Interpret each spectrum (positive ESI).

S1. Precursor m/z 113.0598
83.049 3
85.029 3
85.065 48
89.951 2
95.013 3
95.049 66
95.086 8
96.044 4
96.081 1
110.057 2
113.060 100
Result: Ion formula C6H9O2+; adduct and structure open. Estimated probability 1.00. Eluted at 0.9 min.
Assigned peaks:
- 113.060 = precursor
- 95.049 = C6H7O+ (H2O lost)
- 85.065 = C5H9O+ (CO lost)
- 85.029 = C4H5O2+ (C2H4 lost)
- 83.049 = C5H7O+ (CH2O lost)

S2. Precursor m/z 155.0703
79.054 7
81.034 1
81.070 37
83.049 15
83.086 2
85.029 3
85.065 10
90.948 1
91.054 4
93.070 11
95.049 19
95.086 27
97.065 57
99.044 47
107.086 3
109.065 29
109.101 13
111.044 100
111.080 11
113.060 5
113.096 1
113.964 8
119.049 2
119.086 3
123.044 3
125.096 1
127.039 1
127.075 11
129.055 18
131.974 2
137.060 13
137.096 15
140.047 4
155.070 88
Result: Ion formula C8H11O3+; adduct and structure open. Estimated probability 1.00. Eluted at 1.2 min.
Assigned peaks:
- 155.070 = precursor
- 137.060 = C8H9O2+ (H2O lost)
- 129.055 = C6H9O3+ (C2H2 lost)
- 127.075 = C7H11O2+ (CO lost)
- 113.060 = C6H9O2+ (C2H2O lost)
- 111.080 = C7H11O+ (CO2 lost)
- 111.044 = C6H7O2+ (C2H4O lost)
- 109.065 = C7H9O+ (CH2O2 lost)
- 99.044 = C5H7O2+ (C3H4O lost)
- 97.065 = C6H9O+ (C2H2O2 lost)
- 95.049 = C6H7O+ (C2H4O2 lost)
- 93.070 = C7H9+ (CH2O3 lost)
- 85.065 = C5H9O+ (C3H2O2 lost)
- 83.049 = C5H7O+ (C3H4O2 lost)
- 81.070 = C6H9+ (C2H2O3 lost)
- 79.054 = C6H7+ (C2H4O3 lost)

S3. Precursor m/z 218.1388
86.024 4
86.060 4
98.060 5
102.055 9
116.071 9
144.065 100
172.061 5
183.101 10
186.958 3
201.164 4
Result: Ion formula C10H20NO4+; adduct and structure open. Estimated probability 1.00. Eluted at 1.3 min.
Assigned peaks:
- 183.101 = C10H15O3+ (H2O + NH3 lost)
- 144.065 = C6H10NO3+ (C4H10O lost)
- 116.071 = C5H10NO2+ (C5H10O2 lost)
- 102.055 = C4H8NO2+ (C6H12O2 lost)
- 98.060 = C5H8NO+ (C5H12O3 lost)
- 86.024 = C3H4NO2+ (C7H16O2 lost)

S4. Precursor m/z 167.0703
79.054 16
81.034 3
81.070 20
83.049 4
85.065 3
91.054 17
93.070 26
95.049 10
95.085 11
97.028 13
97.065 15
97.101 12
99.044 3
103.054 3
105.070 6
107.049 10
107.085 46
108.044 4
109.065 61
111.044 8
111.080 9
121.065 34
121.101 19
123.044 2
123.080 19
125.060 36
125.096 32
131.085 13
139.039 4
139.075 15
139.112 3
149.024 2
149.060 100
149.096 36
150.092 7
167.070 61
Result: Ion formula C9H11O3+; adduct and structure open. Estimated probability 1.00. Eluted at 1.0 min.
Assigned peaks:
- 167.070 = precursor
- 149.060 = C9H9O2+ (H2O lost)
- 139.075 = C8H11O2+ (CO lost)
- 125.060 = C7H9O2+ (C2H2O lost)
- 121.065 = C8H9O+ (CH2O2 lost)
- 111.080 = C7H11O+ (C2O2 lost)
- 111.044 = C6H7O2+ (C3H4O lost)
- 109.065 = C7H9O+ (C2H2O2 lost)
- 107.049 = C7H7O+ (C2H4O2 lost)
- 105.070 = C8H9+ (CH2O3 lost)
- 97.065 = C6H9O+ (C3H2O2 lost)
- 97.028 = C5H5O2+ (C4H6O lost)
- 95.085 = C7H11+ (C2O3 lost)
- 95.049 = C6H7O+ (C3H4O2 lost)
- 93.070 = C7H9+ (C2H2O3 lost)
- 91.054 = C7H7+ (C2H4O3 lost)
- 83.049 = C5H7O+ (C4H4O2 lost)
- 81.070 = C6H9+ (C3H2O3 lost)
- 79.054 = C6H7+ (C3H4O3 lost)

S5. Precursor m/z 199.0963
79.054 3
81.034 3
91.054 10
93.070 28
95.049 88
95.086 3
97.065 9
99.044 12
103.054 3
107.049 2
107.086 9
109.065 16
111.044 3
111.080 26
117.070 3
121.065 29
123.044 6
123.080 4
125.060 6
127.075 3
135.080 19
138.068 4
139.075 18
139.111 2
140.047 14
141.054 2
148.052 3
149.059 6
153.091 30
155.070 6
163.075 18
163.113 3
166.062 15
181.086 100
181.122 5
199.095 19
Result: Likely formula C10H14O4 ([M+H]+, ion C10H15O4+). Estimated probability 0.91. Eluted at 1.3 min.
Assigned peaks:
- 199.095 = precursor
- 181.086 = C10H13O3+ (H2O lost)
- 166.062 = C9H10O3+•
- 163.075 = C10H11O2+ (2 H2O lost)
- 155.070 = C8H11O3+ (C2H4O lost)
- 153.091 = C9H13O2+ (CH2O2 lost)
- 149.059 = C9H9O2+ (CH6O2 lost)
- 140.047 = C7H8O3+•
- 139.075 = C8H11O2+ (C2H4O2 lost)
- 125.060 = C7H9O2+ (C3H6O2 lost)
- 123.044 = C7H7O2+ (C3H8O2 lost)
- 121.065 = C8H9O+ (C2H6O3 lost)
- 111.080 = C7H11O+ (C3H4O3 lost)
- 109.065 = C7H9O+ (C3H6O3 lost)
- 107.086 = C8H11+ (C2H4O4 lost)
- 99.044 = C5H7O2+ (C5H8O2 lost)
- 97.065 = C6H9O+ (C4H6O3 lost)
- 95.049 = C6H7O+ (C4H8O3 lost)
- 93.070 = C7H9+ (C3H6O4 lost)
- 91.054 = C7H7+ (C3H8O4 lost)

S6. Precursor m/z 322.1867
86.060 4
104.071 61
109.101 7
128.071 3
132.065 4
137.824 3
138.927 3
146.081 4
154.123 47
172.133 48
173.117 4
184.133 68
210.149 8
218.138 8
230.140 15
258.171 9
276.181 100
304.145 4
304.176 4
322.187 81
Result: Likely formula C14H27NO7 ([M+H]+, ion C14H28NO7+). Estimated probability 0.92. Eluted at 1.0 min.
Ranked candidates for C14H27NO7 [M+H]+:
- O=C(O)CCCCCCCC(NCC(O)C(O)CO)C(=O)O (in silico), p=0.22
- other, p=0.78
Assigned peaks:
- 322.187 = precursor
- 304.176 = C14H26NO6+ (H2O lost)
- 276.181 = C13H26NO5+ (CH2O2 lost)
- 218.138 = C10H20NO4+ (C4H8O3 lost)
- 210.149 = C12H20NO2+ (C2H8O5 lost)
- 184.133 = C10H18NO2+ (C4H10O5 lost)
- 173.117 = C9H17O3+ (C5H11NO4 lost)
- 172.133 = C9H18NO2+ (C5H10O5 lost)
- 154.123 = C9H16NO+ (C5H12O6 lost)
- 109.101 = C8H13+
- 104.071 = C4H10NO2+
- 86.060 = C4H8NO+

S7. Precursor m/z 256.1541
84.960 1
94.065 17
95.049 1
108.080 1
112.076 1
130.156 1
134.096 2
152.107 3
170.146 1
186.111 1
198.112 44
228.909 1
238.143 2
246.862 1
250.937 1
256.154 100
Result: Ion formula C13H22NO4+; adduct and structure open. Estimated probability 0.99. Eluted at 1.2 min.
Assigned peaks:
- 256.154 = precursor
- 238.143 = C13H20NO3+ (H2O lost)
- 198.112 = C10H16NO3+ (C3H6O lost)
- 152.107 = C9H14NO+ (C4H8O3 lost)
- 134.096 = C9H12N+ (C4H10O4 lost)
- 94.065 = C6H8N+ (C7H14O4 lost)

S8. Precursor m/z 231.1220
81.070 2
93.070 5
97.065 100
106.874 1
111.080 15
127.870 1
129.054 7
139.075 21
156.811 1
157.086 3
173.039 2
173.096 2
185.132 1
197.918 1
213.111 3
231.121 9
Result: Ion C11H19O5+; neutral C11H18O5, RDBE 3; structure open. Eluted at 0.9 min.
Assigned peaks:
- 231.121 = precursor
- 139.075 = C8H11O2+ (C3H8O3 lost)
- 129.054 = C6H9O3+ (C5H10O2 lost)
- 111.080 = C7H11O+ (C4H8O4 lost)
- 97.065 = C6H9O+ (C5H10O4 lost)
- 93.070 = C7H9+ (C4H10O5 lost)

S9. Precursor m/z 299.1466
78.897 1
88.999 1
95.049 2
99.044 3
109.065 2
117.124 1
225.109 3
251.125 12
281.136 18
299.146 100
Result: Likely formula C13H24O6 ([M+Na]+, ion C13H24NaO6+). Estimated probability 0.92. Eluted at 1.3 min.
Assigned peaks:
- 299.146 = precursor
- 281.136 = C13H22NaO5+ (H2O lost)
- 251.125 = C12H20NaO4+ (CH4O2 lost)
- 225.109 = C10H18NaO4+ (C3H6O2 lost)
- 109.065 = C7H9O+ (C6H15NaO5 lost)
- 99.044 = C5H7O2+
- 95.049 = C6H7O+

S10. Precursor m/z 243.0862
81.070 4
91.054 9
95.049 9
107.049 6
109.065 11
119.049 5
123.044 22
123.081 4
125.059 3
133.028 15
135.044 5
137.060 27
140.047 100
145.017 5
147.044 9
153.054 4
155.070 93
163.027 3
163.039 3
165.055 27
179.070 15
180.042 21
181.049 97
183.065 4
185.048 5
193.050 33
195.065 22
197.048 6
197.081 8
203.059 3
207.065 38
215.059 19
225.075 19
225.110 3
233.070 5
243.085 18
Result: Likely formula C11H14O6 ([M+H]+, ion C11H15O6+). Estimated probability 1.00. Eluted at 1.0 min.
Ranked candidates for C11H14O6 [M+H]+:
- 2,3-dihydroxy-1-(4-hydroxy-3,5-dimethoxyphenyl)propan-1-one, COc1cc(C(=O)C(O)CO)cc(OC)c1O, p=0.48
- methyl 2-hydroxy-2-(4-hydroxy-3,5-dimethoxyphenyl)acetate, COC(=O)C(O)c1cc(OC)c(O)c(OC)c1, p=0.04
- other, p=0.48
Assigned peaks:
- 243.085 = precursor
- 225.075 = C11H13O5+ (H2O lost)
- 207.065 = C11H11O4+ (2 H2O lost)
- 197.081 = C10H13O4+ (CH2O2 lost)
- 195.065 = C10H11O4+ (CH4O2 lost)
- 193.050 = C10H9O4+ (CH6O2 lost)
- 183.065 = C9H11O4+ (C2H4O2 lost)
- 181.049 = C9H9O4+ (C2H6O2 lost)
- 180.042 = C9H8O4+•
- 179.070 = C10H11O3+ (CH2O2 + H2O lost)
- 165.055 = C9H9O3+ (C2H6O3 lost)
- 155.070 = C8H11O3+ (C3H4O3 lost)
- 147.044 = C9H7O2+ (C2H8O4 lost)
- 140.047 = C7H8O3+•
- 137.060 = C8H9O2+ (C3H6O4 lost)
- 135.044 = C8H7O2+ (C3H8O4 lost)
- 133.028 = C8H5O2+ (C3H10O4 lost)
- 123.044 = C7H7O2+ (C4H8O4 lost)
- 119.049 = C8H7O+ (C3H8O5 lost)
- 109.065 = C7H9O+ (C4H6O5 lost)
- 107.049 = C7H7O+ (C4H8O5 lost)
- 95.049 = C6H7O+ (C5H8O5 lost)
- 91.054 = C7H7+ (C4H8O6 lost)

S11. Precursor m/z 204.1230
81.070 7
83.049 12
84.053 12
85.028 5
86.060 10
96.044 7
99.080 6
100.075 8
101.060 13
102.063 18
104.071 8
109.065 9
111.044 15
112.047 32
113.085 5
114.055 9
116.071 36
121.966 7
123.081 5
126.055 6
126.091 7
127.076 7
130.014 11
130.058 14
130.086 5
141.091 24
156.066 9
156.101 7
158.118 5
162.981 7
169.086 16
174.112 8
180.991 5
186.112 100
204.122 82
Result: Ion formula C9H18NO4+; adduct and structure open. Estimated probability 0.99. Eluted at 0.8 min.
Assigned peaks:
- 204.122 = precursor
- 186.112 = C9H16NO3+ (H2O lost)
- 174.112 = C8H16NO3+ (CH2O lost)
- 169.086 = C9H13O3+ (H2O + NH3 lost)
- 158.118 = C8H16NO2+ (CH2O2 lost)
- 156.101 = C8H14NO2+ (CH4O2 lost)
- 156.066 = C7H10NO3+ (C2H8O lost)
- 141.091 = C8H13O2+ (CH5NO2 lost)
- 130.086 = C6H12NO2+ (C3H6O2 lost)
- 127.076 = C7H11O2+ (C2H7NO2 lost)
- 126.091 = C7H12NO+ (C2H6O3 lost)
- 126.055 = C6H8NO2+ (C3H10O2 lost)
- 116.071 = C5H10NO2+ (C4H8O2 lost)
- 114.055 = C5H8NO2+ (C4H10O2 lost)
- 111.044 = C6H7O2+ (C3H11NO2 lost)
- 109.065 = C7H9O+ (C2H9NO3 lost)
- 104.071 = C4H10NO2+ (C5H8O2 lost)
- 101.060 = C5H9O2+ (C4H9NO2 lost)
- 100.075 = C5H10NO+ (C4H8O3 lost)
- 99.080 = C6H11O+ (C3H7NO3 lost)
- 96.044 = C5H6NO+ (C4H12O3 lost)
- 86.060 = C4H8NO+ (C5H10O3 lost)
- 85.028 = C4H5O2+ (C5H13NO2 lost)
- 83.049 = C5H7O+ (C4H11NO3 lost)
- 81.070 = C6H9+ (C3H9NO4 lost)

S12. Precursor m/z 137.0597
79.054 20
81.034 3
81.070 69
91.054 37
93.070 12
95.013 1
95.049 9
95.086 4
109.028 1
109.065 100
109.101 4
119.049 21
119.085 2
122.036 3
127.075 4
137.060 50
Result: Ion formula C8H9O2+; adduct and structure open. Estimated probability 1.00. Eluted at 1.1 min.
Assigned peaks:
- 137.060 = precursor
- 119.049 = C8H7O+ (H2O lost)
- 109.065 = C7H9O+ (CO lost)
- 95.049 = C6H7O+ (C2H2O lost)
- 93.070 = C7H9+ (CO2 lost)
- 91.054 = C7H7+ (CH2O2 lost)
- 81.070 = C6H9+ (C2O2 lost)
- 79.054 = C6H7+ (C2H2O2 lost)

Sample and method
Species named by the depositors: Homo sapiens
Mass spectrometer: Q Exactive
Sample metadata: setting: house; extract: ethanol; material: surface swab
Dataset: Homechem LCMS data
